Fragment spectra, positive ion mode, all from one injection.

{"title": 1, "pepmass": 269.1745, "precursor_charge": "1+", "mz_array": [81.070, 83.086, 93.070, 95.086, 107.086, 109.101, 111.081, 121.101, 123.081, 123.117, 125.096, 133.101, 135.080, 135.117, 137.096, 139.075, 149.132, 151.148, 153.090, 167.143, 175.148, 191.143, 193.158, 195.138, 227.126, 237.148, 251.200, 269.174], "intensity_array": [28, 29, 26, 83, 58, 239, 41, 34, 27, 32, 63, 29, 139, 47, 106, 150, 153, 135, 30, 99, 51, 65, 87, 999, 36, 49, 50, 137], "annotation": ["", "", "", "C7H11+", "C8H11+", "C8H13+", "C7H11O+", "", "", "", "C8H13O+", "", "C9H11O+", "C10H15+", "C9H13O+", "C8H11O2+", "C11H17+", "C11H19+", "", "C11H19O+", "C13H19+ (C2H6O4 lost)", "C13H19O+ (C2H6O3 lost)", "C13H21O+ (C2H4O3 lost)", "C12H19O2+ (C3H6O2 lost)", "", "C14H21O3+ (CH4O lost)", "", "C15H25O4+ precursor"]}
Annotation: Ion C15H25O4+, likely [M+H]+ of C15H24O4; structure open. Confidence 0.91. Observed at 9.8 min.

{"title": 2, "pepmass": 440.3366, "precursor_charge": "1+", "mz_array": [81.070, 93.070, 95.086, 105.070, 107.086, 109.101, 115.076, 119.085, 133.101, 145.101, 147.117, 157.101, 159.117, 161.132, 185.132, 199.148, 209.133, 213.164, 227.143, 227.179, 241.195, 259.168, 261.184, 275.201, 319.242, 337.252, 369.278, 387.289], "intensity_array": [32, 24, 31, 27, 35, 21, 53, 31, 31, 46, 27, 24, 65, 23, 29, 53, 63, 73, 72, 49, 34, 25, 21, 20, 105, 156, 999, 366], "annotation": ["", "", "", "", "", "", "C6H11O2+", "", "", "", "", "", "C12H15+", "", "", "C15H19+", "C16H17+", "C16H21+", "", "", "C18H25+", "", "", "", "", "C24H33O+", "C25H37O2+ (H9NO3 lost)", "C25H39O3+ (2 H2O + NH3 lost)"]}
Annotation: C25H42O5, [M+NH4]+: Cholic Acid, Methyl Ester or an isomer (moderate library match). COC(=O)CCC(C)C1CCC2C3C(O)CC4CC(O)CCC4(C)C3CC(O)C12C. Belongs to Lipids and lipid-like molecules > Steroids and steroid derivatives. Observed at 9.9 min.

{"title": 3, "pepmass": 228.1956, "precursor_charge": "1+", "mz_array": [79.055, 81.070, 83.086, 85.065, 91.055, 93.070, 95.086, 97.065, 97.101, 105.070, 107.086, 109.101, 111.081, 111.117, 119.086, 121.101, 123.080, 123.117, 133.101, 135.117, 137.096, 147.117, 149.132, 151.148, 175.148, 193.158, 211.169, 228.195], "intensity_array": [57, 392, 333, 51, 67, 131, 999, 77, 254, 75, 76, 621, 101, 38, 190, 54, 47, 76, 220, 62, 76, 128, 72, 96, 629, 250, 76, 104], "annotation": ["C6H7+", "C6H9+", "C6H11+", "C5H9O+", "C7H7+", "C7H9+", "C7H11+", "C6H9O+", "C7H13+", "C8H9+", "C8H11+", "C8H13+", "C7H11O+", "", "C9H11+", "C9H13+", "C8H11O+", "C9H15+", "C10H13+ (C3H13NO2 lost)", "C10H15+ (C3H11NO2 lost)", "", "C11H15+ (C2H11NO2 lost)", "C11H17+ (C2H9NO2 lost)", "C11H19+ (C2H7NO2 lost)", "C13H19+ (2 H2O + NH3 lost)", "C13H21O+ (H2O + NH3 lost)", "C13H23O2+ (NH3 lost)", "C13H26NO2+ precursor"]}
Annotation: The ion is C13H26NO2+. Class: Fatty Acyls. Confidence 1.00. Observed at 9.4 min.

{"title": 4, "pepmass": 304.2994, "precursor_charge": "1+", "mz_array": [81.070, 91.055, 121.101, 212.237, 304.300], "intensity_array": [6, 467, 6, 241, 999], "annotation": ["", "C7H7+", "", "C14H30N+ (C7H8 lost)", "C21H38N+ precursor"]}
Annotation: Benzododecinium, CCCCCCCCCCCC[N+](C)(C)Cc1ccccc1 or a close isomer (C21H38N, [M]+). Class: Benzene and substituted derivatives. Confidence 0.97. Observed at 10.1 min.
Ranked candidates for C21H38N [M]+: Benzododecinium, CCCCCCCCCCCC[N+](C)(C)Cc1ccccc1: 0.97; not listed: 0.03

{"title": 5, "pepmass": 191.1792, "precursor_charge": "1+", "mz_array": [79.055, 81.070, 83.086, 91.055, 93.070, 95.049, 95.086, 97.102, 105.070, 105.963, 107.086, 108.905, 109.065, 117.071, 119.086, 119.955, 121.101, 128.838, 131.085, 133.101, 135.117, 145.101, 149.096, 149.133, 149.931, 173.096, 173.133, 191.179], "intensity_array": [85, 62, 150, 188, 281, 61, 72, 47, 135, 35, 571, 95, 56, 69, 347, 38, 438, 38, 86, 123, 999, 104, 75, 127, 35, 43, 55, 213], "annotation": ["C6H7+", "C6H9+", "C6H11+", "C7H7+", "C7H9+ (C7H14 lost)", "", "C7H11+ (C7H12 lost)", "C7H13+ (C7H10 lost)", "C8H9+ (C6H14 lost)", "", "C8H11+ (C6H12 lost)", "", "", "", "C9H11+ (C5H12 lost)", "", "C9H13+ (C5H10 lost)", "", "", "C10H13+ (C4H10 lost)", "C10H15+ (C4H8 lost)", "", "", "C11H17+ (C3H6 lost)", "", "", "", "C14H23+ precursor"]}
Annotation: The ion is C14H23+. May be an in-source fragment. Confidence 1.00. Observed at 9.6 min.

{"title": 6, "pepmass": 269.1745, "precursor_charge": "1+", "mz_array": [81.070, 83.086, 85.102, 93.070, 95.086, 107.086, 109.101, 121.101, 123.117, 135.081, 135.117, 137.096, 137.132, 139.075, 151.148, 153.091, 163.148, 165.164, 181.086, 194.072, 195.101, 205.159, 209.153, 223.112, 233.153, 251.108, 251.164, 269.175], "intensity_array": [228, 165, 179, 236, 905, 429, 999, 468, 692, 293, 320, 319, 151, 264, 224, 298, 470, 631, 268, 205, 295, 309, 363, 421, 339, 200, 599, 717], "annotation": ["C6H9+", "C6H11+", "C6H13+", "C7H9+", "C7H11+", "C8H11+", "C8H13+", "C9H13+", "C9H15+", "C9H11O+", "C10H15+", "C9H13O+", "C10H17+", "C8H11O2+", "C11H19+", "C9H13O2+", "C12H19+", "C12H21+", "C10H13O3+ (C5H12O lost)", "", "C11H15O3+ (C4H10O lost)", "C14H21O+ (CH2O2 + H2O lost)", "", "", "C15H21O2+ (2 H2O lost)", "", "C15H23O3+ (H2O lost)", "C15H25O4+ precursor"]}
Annotation: The ion is C15H25O4+. Confidence 1.00. Observed at 9.3 min.

{"title": 7, "pepmass": 614.4471, "precursor_charge": "1+", "mz_array": [75.045, 79.055, 87.045, 87.081, 97.065, 99.081, 101.096, 115.076, 117.001, 117.091, 173.117, 175.133, 183.174, 202.219, 231.160, 233.175, 235.173, 291.217, 362.086, 366.858, 385.890, 447.341], "intensity_array": [22, 24, 28, 24, 235, 36, 33, 999, 12, 589, 36, 232, 52, 14, 27, 94, 13, 21, 15, 17, 19, 26], "annotation": ["", "", "", "", "C6H9O+", "", "", "C6H11O2+", "", "C6H13O2+", "", "C9H19O3+", "C12H23O+", "", "", "C12H25O4+", "", "", "", "", "", ""]}
Annotation: Ion C30H64NO11+, likely [M+NH4]+ of C30H60O11; structure open. Class: Organooxygen compounds. Confidence 0.96. Observed at 9.4 min.
Ranked candidates for C30H60O11 [M+NH4]+: CC(O)COC(C)COC(C)COC(C)COC(C)COC(C)COC(C)COC(C)COC(C)COCC1CO1 (in silico): 0.14; CC(CO)OCC(C)OCC(C)OCC(C)OCC(C)OCC(C)OCC(C)OCC(C)OCC(C)OCC1CO1 (in silico): 0.03; not listed: 0.83

{"title": 8, "pepmass": 406.2431, "precursor_charge": "1+", "mz_array": [83.050, 97.065, 111.044, 115.075, 129.055, 143.070, 161.081, 197.117, 229.143, 375.201], "intensity_array": [35, 22, 183, 77, 84, 126, 89, 12, 999, 12], "annotation": ["", "", "C6H7O2+", "C6H11O2+", "C6H9O3+", "C7H11O3+", "C7H13O4+", "", "C12H21O4+", ""]}
Annotation: Ion C19H36NO8+, likely [M+NH4]+ of C19H32O8; structure open. Confidence 0.99. Observed at 9.8 min.
Ranked candidates for C19H32O8 [M+NH4]+: COC(=O)CCCCC(=O)OCC(C)(C)COC(=O)CCCCC(=O)OC (in silico): 0.12; not listed: 0.88

{"title": 9, "pepmass": 237.1118, "precursor_charge": "1+", "mz_array": [81.070, 83.050, 95.086, 97.065, 107.086, 109.028, 111.044, 119.086, 121.102, 125.060, 133.102, 135.117, 149.097, 153.054, 161.133, 163.112, 173.132, 177.090, 177.128, 181.050, 181.122, 191.107, 201.165, 209.117, 219.101, 219.137, 219.174, 237.109], "intensity_array": [40, 61, 44, 33, 60, 32, 142, 38, 76, 50, 30, 34, 48, 191, 30, 63, 31, 41, 33, 59, 109, 202, 43, 999, 47, 38, 56, 150], "annotation": ["C6H9+", "C5H7O+", "C7H11+", "", "C8H11+", "", "C6H7O2+", "", "C9H13+", "C7H9O2+", "", "", "C10H13O+ (C3H4O3 lost)", "C8H9O3+ (C5H8O lost)", "", "C11H15O+ (C2H2O3 lost)", "", "", "", "C9H9O4+ (C4H8 lost)", "C11H17O2+ (C2O2 lost)", "C12H15O2+ (CH2O2 lost)", "", "C12H17O3+ (CO lost)", "C13H15O3+ (H2O lost)", "", "", ""]}
Annotation: The ion is C13H17O4+. Confidence 0.99. Observed at 10.1 min.

{"title": 10, "pepmass": 316.2842, "precursor_charge": "1+", "mz_array": [79.055, 81.070, 83.086, 93.070, 95.086, 97.102, 107.086, 109.101, 111.117, 119.086, 121.101, 123.117, 133.101, 135.117, 137.133, 141.127, 147.117, 149.133, 155.143, 161.132, 175.148, 189.164, 245.227, 263.237, 280.264, 281.248, 298.274, 299.258], "intensity_array": [171, 862, 637, 202, 999, 747, 298, 593, 282, 245, 281, 440, 335, 205, 180, 255, 278, 177, 281, 267, 228, 171, 730, 580, 224, 182, 347, 308], "annotation": ["C6H7+", "C6H9+", "C6H11+", "C7H9+", "C7H11+", "C7H13+", "C8H11+", "C8H13+", "C8H15+", "C9H11+", "C9H13+", "C9H15+", "C10H13+", "C10H15+", "C10H17+", "C9H17O+", "C11H15+", "C11H17+", "C10H19O+", "C12H17+", "", "", "C18H29+ (H9NO3 lost)", "C18H31O+ (2 H2O + NH3 lost)", "C18H34NO+ (2 H2O lost)", "C18H33O2+ (H2O + NH3 lost)", "C18H36NO2+ (H2O lost)", "C18H35O3+ (NH3 lost)"]}
Annotation: The ion is C18H38NO3+. Confidence 1.00. Observed at 9.5 min.

{"title": 11, "pepmass": 440.3213, "precursor_charge": "1+", "mz_array": [83.086, 85.102, 87.045, 89.060, 97.102, 101.097, 103.039, 103.076, 115.076, 115.112, 117.091, 131.070, 133.086, 147.065, 147.101, 163.096, 165.113, 173.154, 175.097, 175.133, 177.112, 215.200, 231.195, 233.176, 251.149, 297.154, 304.158, 423.338], "intensity_array": [39, 215, 158, 614, 53, 70, 925, 228, 47, 510, 482, 80, 214, 93, 182, 49, 41, 999, 45, 64, 102, 114, 63, 42, 46, 99, 36, 135], "annotation": ["", "C6H13+", "C4H7O2+", "C4H9O2+", "C7H13+", "C6H13O+", "C4H7O3+", "C5H11O2+", "C6H11O2+", "C7H15O+", "C6H13O2+", "C6H11O3+", "C6H13O3+", "C6H11O4+", "C7H15O3+", "C7H15O4+", "C7H17O4+", "C10H21O2+", "C8H15O4+", "C9H19O3+", "C8H17O4+", "C13H27O2+", "C13H27O3+", "C12H25O4+", "C11H23O6+", "C12H25O8+", "", ""]}
Annotation: Ion C21H46NO8+, likely [M+NH4]+ of C21H42O8; structure open. Class: Carboxylic acids and derivatives. Confidence 0.95. Observed at 10.0 min.
Ranked candidates for C21H42O8 [M+NH4]+: CCCCCCCCCOCCOCCOCCOCCOCCOCC(=O)O: 0.43; not listed: 0.57

{"title": 12, "pepmass": 289.1795, "precursor_charge": "1+", "mz_array": [83.050, 83.086, 85.065, 90.977, 93.070, 95.086, 105.070, 107.086, 109.065, 109.102, 119.086, 121.101, 123.080, 129.070, 131.086, 133.101, 145.102, 147.080, 157.101, 159.117, 161.133, 171.117, 187.149, 189.127, 229.159, 231.138, 271.169, 289.180], "intensity_array": [188, 273, 180, 263, 146, 205, 165, 172, 136, 145, 256, 183, 309, 136, 196, 200, 226, 171, 162, 154, 131, 200, 157, 223, 159, 235, 313, 999], "annotation": ["C5H7O+", "C6H11+", "C5H9O+", "", "C7H9+", "C7H11+", "C8H9+", "C8H11+", "C7H9O+", "C8H13+", "C9H11+", "C9H13+", "C8H11O+", "C10H9+", "C10H11+", "C10H13+", "C11H13+", "C10H11O+", "C12H13+", "C12H15+", "C12H17+", "C13H15+", "C14H19+", "C13H17O+", "C16H21O+ (C2H4O2 lost)", "C15H19O2+ (C3H6O lost)", "C18H23O2+ (H2O lost)", "C18H25O3+ precursor"]}
Annotation: The ion is C18H25O3+. Confidence 0.99. Observed at 9.8 min.

{"title": 13, "pepmass": 392.2278, "precursor_charge": "1+", "mz_array": [81.070, 83.050, 85.029, 93.070, 95.050, 97.065, 101.060, 109.102, 111.044, 115.075, 124.030, 129.055, 143.070, 147.065, 149.023, 149.096, 150.027, 161.081, 167.034, 168.037, 183.102, 189.128, 215.128, 255.175, 311.199, 356.180, 357.206, 361.189], "intensity_array": [28, 71, 28, 32, 20, 64, 29, 19, 444, 204, 20, 233, 476, 23, 999, 22, 511, 379, 88, 23, 88, 22, 911, 40, 20, 21, 42, 30], "annotation": ["", "C5H7O+", "", "", "", "C6H9O+", "", "", "C6H7O2+", "C6H11O2+", "", "C6H9O3+", "C7H11O3+", "", "C8H5O3+", "", "", "C7H13O4+", "C8H7O4+", "", "C10H15O3+", "", "C11H19O4+", "", "", "", "", ""]}
Annotation: Ion C18H34NO8+, likely [M+NH4]+ of C18H30O8; structure open. Confidence 0.99. Observed at 9.5 min.
Ranked candidates for C18H30O8 [M+NH4]+: COC(=O)CCCCC(=O)OCCCCOC(=O)CCCCC(=O)OC: 0.23; not listed: 0.77

{"title": 14, "pepmass": 432.2587, "precursor_charge": "1+", "mz_array": [83.050, 83.086, 85.065, 91.011, 93.070, 95.086, 101.060, 105.070, 109.065, 109.101, 111.044, 115.076, 119.085, 121.101, 129.055, 133.102, 135.080, 145.101, 147.065, 156.877, 179.106, 183.101, 201.112, 215.128, 312.868, 323.159, 415.232], "intensity_array": [46, 31, 29, 27, 30, 53, 129, 41, 34, 56, 375, 33, 198, 42, 336, 60, 99, 37, 261, 31, 54, 102, 393, 270, 28, 93, 999], "annotation": ["C5H7O+", "", "", "", "", "C7H11+", "C5H9O2+", "C8H9+", "", "C8H13+", "C6H7O2+", "", "C9H11+", "C9H13+", "C6H9O3+", "C10H13+", "C9H11O+", "", "C6H11O4+", "", "C11H15O2+", "C10H15O3+", "C10H17O4+", "C11H19O4+", "", "", "C21H35O8+ (NH3 lost)"]}
Annotation: Ion C21H38NO8+, likely [M+NH4]+ of C21H34O8; structure open. Confidence 0.96. Observed at 9.9 min.

{"title": 15, "pepmass": 269.1379, "precursor_charge": "1+", "mz_array": [81.072, 83.051, 93.072, 95.087, 107.087, 109.103, 111.044, 115.039, 121.101, 123.117, 125.059, 135.117, 145.101, 147.117, 149.096, 149.132, 153.055, 163.112, 181.049, 181.122, 191.106, 209.117, 215.178, 219.101, 237.112, 251.125, 251.200, 269.137], "intensity_array": [35, 20, 19, 36, 25, 37, 85, 49, 29, 29, 23, 27, 18, 28, 21, 23, 118, 32, 47, 61, 66, 999, 22, 27, 391, 18, 71, 20], "annotation": ["", "", "", "", "", "", "C6H7O2+", "C5H7O3+", "", "", "", "", "", "", "", "", "C8H9O3+", "", "C9H9O4+ (C5H12O lost)", "C11H17O2+ (C3H4O3 lost)", "C12H15O2+ (C2H6O3 lost)", "C12H17O3+ (C2H4O2 lost)", "", "", "C13H17O4+ (CH4O lost)", "", "", "C14H21O5+ precursor"]}
Annotation: The ion is C14H21O5+. Confidence 1.00. Observed at 10.1 min.

{"title": 16, "pepmass": 464.2854, "precursor_charge": "1+", "mz_array": [83.050, 97.065, 101.060, 111.044, 115.076, 129.055, 143.070, 147.065, 161.081, 179.106, 183.102, 197.117, 201.112, 215.128, 229.143, 233.138, 247.153, 269.174, 287.185, 343.175, 361.185, 375.200, 415.232, 429.248], "intensity_array": [100, 37, 177, 632, 153, 451, 453, 193, 440, 27, 114, 34, 106, 999, 335, 15, 14, 13, 52, 17, 28, 12, 184, 209], "annotation": ["C5H7O+", "", "C5H9O2+", "C6H7O2+", "C6H11O2+", "C6H9O3+", "C7H11O3+", "C6H11O4+", "C7H13O4+", "", "C10H15O3+", "", "C10H17O4+", "C11H19O4+", "C12H21O4+", "", "", "", "C15H27O5+", "", "", "", "C21H35O8+ (CH7NO lost)", "C22H37O8+ (H2O + NH3 lost)"]}
Annotation: Ion C22H42NO9+, likely [M+NH4]+ of C22H38O9; structure open. Confidence 0.99. Observed at 9.5 min.

{"title": 17, "pepmass": 280.2629, "precursor_charge": "1+", "mz_array": [79.055, 81.070, 83.086, 91.055, 93.070, 95.086, 97.102, 100.076, 105.070, 107.086, 109.101, 114.091, 119.086, 121.101, 123.117, 133.101, 135.117, 137.133, 147.117, 149.132, 151.148, 161.132, 163.148, 165.164, 175.148, 245.226, 263.236, 280.263], "intensity_array": [138, 894, 471, 182, 207, 999, 350, 150, 160, 211, 659, 147, 272, 280, 313, 346, 201, 112, 298, 190, 115, 220, 174, 122, 138, 604, 579, 390], "annotation": ["C6H7+", "C6H9+", "C6H11+", "C7H7+", "C7H9+", "C7H11+", "C7H13+", "C5H10NO+", "C8H9+", "C8H11+", "C8H13+", "C6H12NO+", "C9H11+", "C9H13+", "C9H15+", "C10H13+", "C10H15+", "C10H17+", "C11H15+", "C11H17+", "C11H19+", "", "C12H19+", "C12H21+", "", "C18H29+ (H2O + NH3 lost)", "C18H31O+ (NH3 lost)", "C18H34NO+ precursor"]}
Annotation: The ion is C18H34NO+. Class: Fatty Acyls. Confidence 0.99. Observed at 10.0 min.

{"title": 18, "pepmass": 342.2272, "precursor_charge": "1+", "mz_array": [81.070, 95.086, 97.065, 107.086, 109.101, 121.101, 133.101, 145.101, 149.096, 161.133, 163.112, 181.050, 186.221, 191.106, 201.164, 205.158, 219.102, 219.174, 223.132, 229.158, 247.168, 257.153, 275.164, 279.195, 293.174, 307.193, 311.185, 325.202], "intensity_array": [30, 46, 172, 38, 39, 37, 26, 29, 187, 27, 44, 39, 25, 125, 71, 24, 40, 26, 83, 143, 106, 72, 301, 999, 201, 30, 74, 116], "annotation": ["", "C7H11+", "C6H9O+", "", "", "", "", "", "C10H13O+", "", "C11H15O+", "", "", "", "C15H21+", "", "", "", "C13H19O3+", "C16H21O+", "", "C17H21O2+ (CH11NO3 lost)", "C17H23O3+ (CH9NO2 lost)", "C17H27O3+ (CH5NO2 lost)", "C17H25O4+ (CH7NO lost)", "", "C17H27O5+ (CH5N lost)", "C18H29O5+ (NH3 lost)"]}
Annotation: Ion C18H32NO5+, likely [M+NH4]+ of C18H28O5; structure open. Confidence 0.97. Observed at 10.0 min.

{"title": 19, "pepmass": 382.3157, "precursor_charge": "1+", "mz_array": [83.086, 85.102, 87.045, 89.060, 95.086, 107.071, 109.102, 117.091, 121.101, 127.148, 133.086, 135.117, 151.097, 159.116, 171.174, 177.112, 195.123, 215.071, 215.201, 239.149, 259.228, 301.218, 341.209, 359.030, 364.299, 365.290, 379.864], "intensity_array": [19, 183, 31, 999, 14, 15, 21, 15, 13, 13, 649, 12, 50, 12, 21, 100, 46, 12, 47, 325, 17, 14, 17, 23, 35, 297, 14], "annotation": ["", "C6H13+", "", "C4H9O2+", "", "", "", "", "", "", "C6H13O3+", "", "C6H15O4+", "", "", "C8H17O4+", "C8H19O5+", "", "", "C10H23O6+", "", "", "", "", "", "C19H41O6+ (NH3 lost)", ""]}
Annotation: Ion C19H44NO6+, likely [M+NH4]+ of C19H40O6; structure open. Class: Organooxygen compounds. Confidence 1.00. Observed at 10.0 min.
Ranked candidates for C19H40O6 [M+NH4]+: 3,6,9,12,15-Pentaoxatetracosan-1-ol, CCCCCCCCCOCCOCCOCCOCCOCCO: 0.30; CC(C)CCCCCCOCCOCCOCCOCCOCCO: 0.05; CCCCCC(C)CCOCCOCCOCCOCCOCCO: 0.03; not listed: 0.62

{"title": 20, "pepmass": 253.1794, "precursor_charge": "1+", "mz_array": [81.070, 83.086, 93.070, 95.086, 98.985, 105.070, 107.086, 109.101, 111.081, 119.086, 121.065, 121.101, 123.081, 127.075, 133.102, 135.117, 137.096, 147.117, 161.132, 189.164, 193.159, 197.118, 203.179, 217.196, 221.153, 235.170, 239.164, 253.181], "intensity_array": [30, 21, 28, 96, 31, 25, 39, 37, 16, 31, 16, 23, 15, 31, 34, 16, 999, 27, 17, 23, 23, 16, 33, 16, 548, 38, 506, 390], "annotation": ["", "", "", "C7H11+", "", "", "", "", "", "", "", "", "", "", "", "", "C9H13O+", "", "", "", "", "", "", "", "C14H21O2+ (CH4O lost)", "", "C14H23O3+ (CH2 lost)", "C15H25O3+ precursor"]}
Annotation: The ion is C15H25O3+. Confidence 1.00. Observed at 9.4 min.

{"title": 21, "pepmass": 277.1432, "precursor_charge": "1+", "mz_array": [81.070, 93.070, 95.086, 105.070, 107.085, 109.102, 119.086, 121.101, 123.080, 131.085, 133.101, 135.117, 147.117, 149.023, 159.117, 161.097, 161.133, 171.117, 175.075, 179.106, 203.070, 213.164, 217.121, 231.173, 235.169, 259.133, 259.169, 277.145], "intensity_array": [90, 66, 70, 38, 40, 44, 47, 56, 35, 78, 48, 40, 35, 999, 39, 107, 42, 48, 163, 130, 76, 42, 46, 44, 38, 34, 88, 63], "annotation": ["C6H9+", "C7H9+", "C7H11+", "", "", "C8H13+", "C9H11+", "C9H13+", "", "C10H11+", "C10H13+", "", "", "C8H5O3+", "", "C11H13O+", "C12H17+", "C13H15+", "C11H11O2+", "C11H15O2+ (C5H6O2 lost)", "C12H11O3+ (C4H10O lost)", "", "", "", "", "", "", "C16H21O4+ precursor"]}
Annotation: The ion is C16H21O4+. Confidence 1.00. Observed at 9.3 min.

{"title": 22, "pepmass": 249.1846, "precursor_charge": "1+", "mz_array": [81.070, 95.086, 105.070, 107.086, 109.102, 119.086, 121.102, 133.101, 135.080, 135.117, 137.096, 147.116, 149.133, 161.133, 163.148, 165.127, 173.132, 175.112, 177.164, 189.128, 189.164, 203.180, 207.175, 213.164, 221.191, 231.139, 231.173, 249.184], "intensity_array": [148, 138, 118, 139, 113, 145, 124, 231, 107, 112, 73, 237, 68, 142, 148, 73, 163, 94, 109, 85, 236, 143, 102, 378, 71, 90, 246, 999], "annotation": ["C6H9+", "C7H11+", "C8H9+", "C8H11+", "C8H13+", "C9H11+", "C9H13+", "C10H13+", "C9H11O+", "C10H15+", "C9H13O+", "C11H15+", "C11H17+", "C12H17+ (C4H8O2 lost)", "C12H19+ (C4H6O2 lost)", "C11H17O+ (C5H8O lost)", "C13H17+ (C3H8O2 lost)", "C12H15O+ (C4H10O lost)", "C13H21+ (C3H4O2 lost)", "C13H17O+ (C3H8O lost)", "C14H21+ (C2H4O2 lost)", "C15H23+ (CH2O2 lost)", "C14H23O+ (C2H2O lost)", "C16H21+ (2 H2O lost)", "C15H25O+ (CO lost)", "", "", "C16H25O2+ precursor"]}
Annotation: The ion is C16H25O2+. Confidence 1.00. Observed at 9.9 min.

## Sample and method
Source given for the study: environmental samples
Acquired on: Q Exactive
Run details: depth (m): 10; setting: reef; method: C18 reverse phase, Q Exactive; material: seawater dissolved organic matter; extract: solid phase extraction (PPL), methanol elution
Data set: DOM samples from Aruba 2019
